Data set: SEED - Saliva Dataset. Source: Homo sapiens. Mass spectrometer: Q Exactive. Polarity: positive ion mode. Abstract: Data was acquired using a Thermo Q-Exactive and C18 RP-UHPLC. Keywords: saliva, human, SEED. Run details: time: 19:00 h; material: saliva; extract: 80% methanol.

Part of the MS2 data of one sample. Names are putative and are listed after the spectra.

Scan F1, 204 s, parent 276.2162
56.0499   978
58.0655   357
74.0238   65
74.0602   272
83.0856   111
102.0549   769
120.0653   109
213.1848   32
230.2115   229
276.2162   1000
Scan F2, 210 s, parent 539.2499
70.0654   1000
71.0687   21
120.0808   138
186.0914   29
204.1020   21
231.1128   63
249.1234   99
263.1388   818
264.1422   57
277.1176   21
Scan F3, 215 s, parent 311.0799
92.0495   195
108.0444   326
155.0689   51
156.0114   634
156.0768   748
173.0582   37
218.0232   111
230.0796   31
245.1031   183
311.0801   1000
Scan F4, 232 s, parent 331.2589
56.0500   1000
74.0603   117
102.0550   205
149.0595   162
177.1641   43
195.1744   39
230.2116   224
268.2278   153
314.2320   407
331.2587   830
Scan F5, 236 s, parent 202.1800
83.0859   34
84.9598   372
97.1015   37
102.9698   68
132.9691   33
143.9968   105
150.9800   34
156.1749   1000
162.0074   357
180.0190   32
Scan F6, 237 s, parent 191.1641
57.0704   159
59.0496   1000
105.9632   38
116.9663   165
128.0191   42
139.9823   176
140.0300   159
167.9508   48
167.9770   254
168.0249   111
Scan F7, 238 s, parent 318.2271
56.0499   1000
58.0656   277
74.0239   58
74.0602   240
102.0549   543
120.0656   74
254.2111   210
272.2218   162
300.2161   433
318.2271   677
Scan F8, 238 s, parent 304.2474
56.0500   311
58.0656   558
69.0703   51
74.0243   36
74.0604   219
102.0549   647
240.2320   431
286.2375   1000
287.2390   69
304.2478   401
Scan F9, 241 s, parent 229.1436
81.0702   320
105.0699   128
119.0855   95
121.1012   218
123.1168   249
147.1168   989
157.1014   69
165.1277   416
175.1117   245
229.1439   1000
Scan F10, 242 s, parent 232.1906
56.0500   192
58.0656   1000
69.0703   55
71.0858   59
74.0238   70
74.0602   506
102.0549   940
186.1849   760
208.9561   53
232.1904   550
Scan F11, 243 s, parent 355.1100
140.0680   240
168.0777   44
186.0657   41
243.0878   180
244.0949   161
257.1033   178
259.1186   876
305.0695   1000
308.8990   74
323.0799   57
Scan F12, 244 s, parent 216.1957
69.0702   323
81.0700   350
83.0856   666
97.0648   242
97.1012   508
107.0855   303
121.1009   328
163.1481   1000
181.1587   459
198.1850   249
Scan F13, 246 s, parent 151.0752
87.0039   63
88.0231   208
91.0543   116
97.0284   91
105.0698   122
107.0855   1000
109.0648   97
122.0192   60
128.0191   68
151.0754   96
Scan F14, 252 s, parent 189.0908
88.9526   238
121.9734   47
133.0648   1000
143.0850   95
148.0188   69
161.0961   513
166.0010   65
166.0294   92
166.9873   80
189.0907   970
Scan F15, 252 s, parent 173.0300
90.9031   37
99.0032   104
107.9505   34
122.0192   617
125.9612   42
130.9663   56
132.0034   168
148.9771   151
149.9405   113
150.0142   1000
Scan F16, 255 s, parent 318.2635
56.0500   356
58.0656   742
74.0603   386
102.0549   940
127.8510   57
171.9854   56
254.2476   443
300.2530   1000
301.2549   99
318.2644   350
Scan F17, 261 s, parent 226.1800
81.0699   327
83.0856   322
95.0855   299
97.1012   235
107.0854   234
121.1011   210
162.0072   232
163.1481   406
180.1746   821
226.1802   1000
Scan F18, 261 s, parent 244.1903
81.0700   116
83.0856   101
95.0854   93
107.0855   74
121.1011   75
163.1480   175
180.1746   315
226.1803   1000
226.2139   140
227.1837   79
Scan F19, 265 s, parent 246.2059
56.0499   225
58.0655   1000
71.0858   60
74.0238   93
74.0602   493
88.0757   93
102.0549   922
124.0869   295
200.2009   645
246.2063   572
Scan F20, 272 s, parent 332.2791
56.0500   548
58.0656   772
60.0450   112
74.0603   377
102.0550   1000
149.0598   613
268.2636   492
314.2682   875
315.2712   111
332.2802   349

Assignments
F1 (276.2162): Likely formula C14H29NO4 ([M+H]+, ion C14H30NO4+). Confidence 0.91.
Annotated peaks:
  276.2162 precursor
  230.2115 C13H28NO2+ loss of CH2O2
  120.0653 C4H10NO3+
  102.0549 C4H8NO2+
  83.0856 C6H11+
  74.0602 C3H8NO+
  74.0238 C2H4NO2+
  58.0655 C3H8N+
  56.0499 C3H6N+
F2 (539.2499): Ion formula C28H35N4O7+; adduct and structure open.
Annotated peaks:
  263.1388 C14H19N2O3+
  249.1234 C13H17N2O3+
  231.1128 C13H15N2O2+
  120.0808 C8H10N+
  70.0654 C4H8N+
F3 (311.0799): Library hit: Sulfadimethoxine; C12H14N4O4S; [M+H]+; COc1cc(NS(=O)(=O)c2ccc(N)cc2)nc(OC)n1. Alternative with the same formula: Sulfadoxine (COc1ncnc(NS(=O)(=O)c2ccc(N)cc2)c1OC).
Annotated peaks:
  311.0801 precursor
  245.1031 C12H13N4O2+ loss of H2O2S
  218.0232 C6H8N3O4S+ loss of C6H7N
  156.0768 C6H10N3O2+
  156.0114 C6H6NO2S+
  108.0444 C6H6NO+
  92.0495 C6H6N+
F4 (331.2589): Likely formula C17H34N2O4 ([M+H]+, ion C17H35N2O4+). Likely class: Carboxylic acids and derivatives.
Annotated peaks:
  331.2587 precursor
  314.2320 C17H32NO4+ loss of NH3
  268.2278 C16H30NO2+ loss of CH5NO2
  230.2116 C13H28NO2+
  177.1641 C13H21+
  149.0595 C9H9O2+
  102.0550 C4H8NO2+
  74.0603 C3H8NO+
  56.0500 C3H6N+
F5 (202.1800): Likely formula C11H23NO2 ([M+H]+, ion C11H24NO2+).
Annotated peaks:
  156.1749 C10H22N+ loss of CH2O2
Chance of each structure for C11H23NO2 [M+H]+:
  2-aminoundecanoic acid, CCCCCCCCCC(N)C(=O)O: 45%
  CC(C)CCCCCCC(N)C(=O)O (in silico): 7%
  not listed: 48%
F6 (191.1641): Likely formula C10H22O3 ([M+H]+, ion C10H23O3+). Likely class: Organooxygen compounds. Confidence 0.92.
Annotated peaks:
  59.0496 C3H7O+
  57.0704 C4H9+
Chance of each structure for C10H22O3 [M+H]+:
  1-(1-butoxypropan-2-yloxy)propan-2-ol, CCCCOCC(C)OCC(C)O: 13%
  3-(3-butoxypropoxy)propan-1-ol, CCCCOCCCOCCCO (in silico): 5%
  2-(2-butoxypropoxy)propan-1-ol, CCCCOC(C)COC(C)CO: 3%
  not listed: 79%
F7 (318.2271): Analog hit: 3-hydroxylauroyl L-2-aminoadipic acid | CCCCCCCCCC(O)CC(=O)NC(CCCC(=O)O)C(=O)O | [M+H]+ | delta -42.0106 | -C2H2O. Ion C16H32NO5+, neutral C16H31NO5. The link is tentative.
Annotated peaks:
  318.2271 precursor
  300.2161 C16H30NO4+ loss of H2O
  272.2218 C15H30NO3+ loss of CH2O2
  254.2111 C15H28NO2+ loss of CH2O2 + H2O
  120.0656 C4H10NO3+
  102.0549 C4H8NO2+
  74.0602 C3H8NO+
  56.0499 C3H6N+
F8 (304.2474): Best ion formula, uncertain: C16H34NO4+. Confidence 0.66.
Annotated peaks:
  304.2478 precursor
  286.2375 C16H32NO3+ loss of H2O
  240.2320 C15H30NO+ loss of CH2O2 + H2O
  102.0549 C4H8NO2+
  74.0604 C3H8NO+
  69.0703 C5H9+
  58.0656 C3H8N+
  56.0500 C3H6N+
F9 (229.1436): C12H20O4, [M+H]+: FA 12:2;O2 or an isomer (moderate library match).
Annotated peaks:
  229.1439 precursor
  175.1117 C12H15O+ loss of 3 H2O
  165.1277 C11H17O+ loss of CH2O2 + H2O
  157.1014 C12H13+ loss of H8O4
  147.1168 C11H15+ loss of CH6O4
  123.1168 C9H15+
  121.1012 C9H13+
  119.0855 C9H11+
  105.0699 C8H9+
  81.0702 C6H9+
F10 (232.1906): Likely formula C12H25NO3 ([M+H]+, ion C12H26NO3+). Likely class: Carboxylic acids and derivatives.
Annotated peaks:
  232.1904 precursor
  186.1849 C11H24NO+ loss of CH2O2
  102.0549 C4H8NO2+
  74.0602 C3H8NO+
  74.0238 C2H4NO2+
  71.0858 C5H11+
  69.0703 C5H9+
  58.0656 C3H8N+
  56.0500 C3H6N+
Chance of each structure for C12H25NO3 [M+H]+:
  2-amino-4-octoxybutanoic acid, CCCCCCCCOCCC(N)C(=O)O: 41%
  not listed: 59%
F11 (355.1100): Unknown.
F12 (216.1957): Ion formula C12H26NO2+; adduct and structure open.
Annotated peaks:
  198.1850 C12H24NO+ loss of H2O
  181.1587 C12H21O+ loss of H2O + NH3
  163.1481 C12H19+ loss of 2 H2O + NH3
  121.1009 C9H13+ loss of C3H13NO2
  107.0855 C8H11+
  97.1012 C7H13+
  97.0648 C6H9O+
  83.0856 C6H11+
  81.0700 C6H9+
  69.0702 C5H9+
F13 (151.0752): Likely formula C9H10O2 ([M+H]+, ion C9H11O2+). Confidence 1.00.
Annotated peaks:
  151.0754 precursor
  109.0648 C7H9O+ loss of C2H2O
  107.0855 C8H11+ loss of CO2
  105.0698 C8H9+ loss of CH2O2
  97.0284 C5H5O2+ loss of C4H6
  91.0543 C7H7+ loss of C2H4O2
Chance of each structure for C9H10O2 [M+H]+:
  3,4-Dimethylbenzoic acid, Cc1ccc(C(=O)O)cc1C: 21%
  2,3-dimethylbenzoic acid, Cc1cccc(C(=O)O)c1C: 8%
  3,5-dimethylbenzoic acid, Cc1cc(C)cc(C(=O)O)c1: 8%
  2,4-dimethylbenzoic acid, Cc1ccc(C(=O)O)c(C)c1: 5%
  not listed: 58%
F14 (189.0908): Ion formula C12H13O2+; adduct and structure open.
Annotated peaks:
  189.0907 precursor
  161.0961 C11H13O+ loss of CO
  143.0850 C11H11+ loss of CH2O2
  133.0648 C9H9O+ loss of C3H4O
F15 (173.0300): Unassigned.
F16 (318.2635): Likely formula C17H35NO4 ([M+H]+, ion C17H36NO4+). Confidence 0.95.
Annotated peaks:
  318.2644 precursor
  300.2530 C17H34NO3+ loss of H2O
  254.2476 C16H32NO+ loss of CH2O2 + H2O
  102.0549 C4H8NO2+
  74.0603 C3H8NO+
  58.0656 C3H8N+
  56.0500 C3H6N+
F17 (226.1800): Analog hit: FA 13:1;O2 | [M+H-H2O]+ | delta -0.9840 | +HN -O. Ion formula C13H24NO2+. Treat the relationship as a lead only. Possibly an in-source product of F18.
Annotated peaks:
  226.1802 precursor
  180.1746 C12H22N+ loss of CH2O2
  163.1481 C12H19+ loss of CH5NO2
  121.1011 C9H13+
  107.0854 C8H11+
  97.1012 C7H13+
  95.0855 C7H11+
  83.0856 C6H11+
  81.0699 C6H9+
F18 (244.1903): Likely formula C13H25NO3 ([M+H]+, ion C13H26NO3+). Confidence 0.98.
Annotated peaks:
  226.1803 C13H24NO2+ loss of H2O
  180.1746 C12H22N+ loss of CH2O2 + H2O
  163.1480 C12H19+ loss of CH7NO3
  121.1011 C9H13+
  107.0855 C8H11+
  95.0854 C7H11+
  83.0856 C6H11+
  81.0700 C6H9+
Chance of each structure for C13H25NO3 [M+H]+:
  13-amino-13-oxotridecanoic acid, NC(=O)CCCCCCCCCCCC(=O)O (in silico): 21%
  not listed: 79%
F19 (246.2059): Likely formula C13H27NO3 ([M+H]+, ion C13H28NO3+).
Annotated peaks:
  246.2063 precursor
  200.2009 C12H26NO+ loss of CH2O2
  102.0549 C4H8NO2+
  88.0757 C4H10NO+
  74.0602 C3H8NO+
  74.0238 C2H4NO2+
  71.0858 C5H11+
  58.0655 C3H8N+
  56.0499 C3H6N+
F20 (332.2791): Likely formula C18H37NO4 ([M+H]+, ion C18H38NO4+). Confidence 0.71.
Annotated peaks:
  332.2802 precursor
  314.2682 C18H36NO3+ loss of H2O
  268.2636 C17H34NO+ loss of CH2O2 + H2O
  102.0550 C4H8NO2+
  74.0603 C3H8NO+
  60.0450 C2H6NO+
  58.0656 C3H8N+
  56.0500 C3H6N+
